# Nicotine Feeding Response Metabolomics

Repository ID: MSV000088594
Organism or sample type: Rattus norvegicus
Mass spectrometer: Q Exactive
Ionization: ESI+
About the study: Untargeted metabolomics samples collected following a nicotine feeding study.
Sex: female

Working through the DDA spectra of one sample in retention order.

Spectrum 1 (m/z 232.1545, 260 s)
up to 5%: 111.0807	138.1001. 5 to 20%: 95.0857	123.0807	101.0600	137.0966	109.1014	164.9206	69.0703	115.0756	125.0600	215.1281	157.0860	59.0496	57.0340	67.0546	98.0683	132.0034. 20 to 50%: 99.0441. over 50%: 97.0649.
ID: Composition C11H22NO4+; not identified further. Confidence 1.00.
Annotated peaks: 57.0340 C3H5O+; 59.0496 C3H7O+; 67.0546 C5H7+; 69.0703 C5H9+; 95.0857 C7H11+; 97.0649 C6H9O+; 99.0441 C5H7O2+; 101.0600 C5H9O2+; 109.1014 C8H13+; 111.0807 C7H11O+; 115.0756 C6H11O2+; 123.0807 C8H11O+; 125.0600 C7H9O2+; 137.0966 C9H13O+; 157.0860 C8H13O3+; 215.1281 C11H19O4+

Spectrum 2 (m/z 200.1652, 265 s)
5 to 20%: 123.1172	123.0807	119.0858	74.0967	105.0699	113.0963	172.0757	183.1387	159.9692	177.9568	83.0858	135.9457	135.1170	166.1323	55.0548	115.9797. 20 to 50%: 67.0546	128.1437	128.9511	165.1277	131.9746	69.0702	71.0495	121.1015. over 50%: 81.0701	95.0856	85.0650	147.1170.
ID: Composition C11H22NO2+; not identified further. Confidence 0.96.
Annotated peaks: 55.0548 C4H7+; 67.0546 C5H7+; 69.0702 C5H9+; 71.0495 C4H7O+; 81.0701 C6H9+; 83.0858 C6H11+; 85.0650 C5H9O+; 95.0856 C7H11+; 105.0699 C8H9+; 113.0963 C7H13O+; 119.0858 C9H11+; 121.1015 C9H13+; 123.0807 C8H11O+; 123.1172 C9H15+; 135.1170 C10H15+; 147.1170 C11H15+; 165.1277 C11H17O+; 183.1387 C11H19O2+

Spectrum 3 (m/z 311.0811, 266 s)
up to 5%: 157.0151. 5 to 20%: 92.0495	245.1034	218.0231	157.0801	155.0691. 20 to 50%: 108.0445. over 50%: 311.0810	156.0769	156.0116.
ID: [M+H]+ of Sulfadimethoxine (C12H14N4O4S); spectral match. COc1cc(NS(=O)(=O)c2ccc(N)cc2)nc(OC)n1 Could also be Sulfadoxine (COc1ncnc(NS(=O)(=O)c2ccc(N)cc2)c1OC). Belongs to Benzene and substituted derivatives.
Annotated peaks: 92.0495 C6H6N+; 108.0445 C6H6NO+; 156.0116 C6H6NO2S+; 156.0769 C6H10N3O2+; 218.0231 C6H8N3O4S+; 245.1034 C12H13N4O2+; 311.0810 C12H15N4O4S+ precursor

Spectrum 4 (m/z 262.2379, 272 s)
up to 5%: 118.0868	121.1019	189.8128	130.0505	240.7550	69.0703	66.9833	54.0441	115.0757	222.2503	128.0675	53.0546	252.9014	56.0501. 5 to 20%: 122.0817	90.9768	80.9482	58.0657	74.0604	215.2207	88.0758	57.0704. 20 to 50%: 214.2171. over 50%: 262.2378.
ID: Composition C14H32NO3+; not identified further. Likely class: Organonitrogen compounds. Confidence 0.94.
Structure candidates for C14H32NO3 [M]+, most likely first: CCCCCCCCCC[N+](O)(CCO)CCO (in silico), p=0.15; other, p=0.85
Annotated peaks: 56.0501 C3H6N+; 57.0704 C4H9+; 58.0657 C3H8N+; 69.0703 C5H9+; 74.0604 C3H8NO+; 88.0758 C4H10NO+; 115.0757 C6H11O2+; 118.0868 C5H12NO2+; 121.1019 C9H13+; 122.0817 C4H12NO3+; 214.2171 C13H28NO+; 262.2378 C14H32NO3+ precursor

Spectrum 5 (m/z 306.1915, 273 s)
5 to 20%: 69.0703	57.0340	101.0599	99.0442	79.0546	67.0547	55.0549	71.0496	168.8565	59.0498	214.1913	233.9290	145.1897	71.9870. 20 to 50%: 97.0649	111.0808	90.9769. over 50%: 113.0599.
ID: Likely formula C14H24O6 ([M+NH4]+, ion C14H28NO6+). Confidence 0.95.
Annotated peaks: 55.0549 C4H7+; 57.0340 C3H5O+; 59.0498 C3H7O+; 67.0547 C5H7+; 69.0703 C5H9+; 71.0496 C4H7O+; 79.0546 C6H7+; 97.0649 C6H9O+; 99.0442 C5H7O2+; 101.0599 C5H9O2+; 111.0808 C7H11O+; 113.0599 C6H9O2+
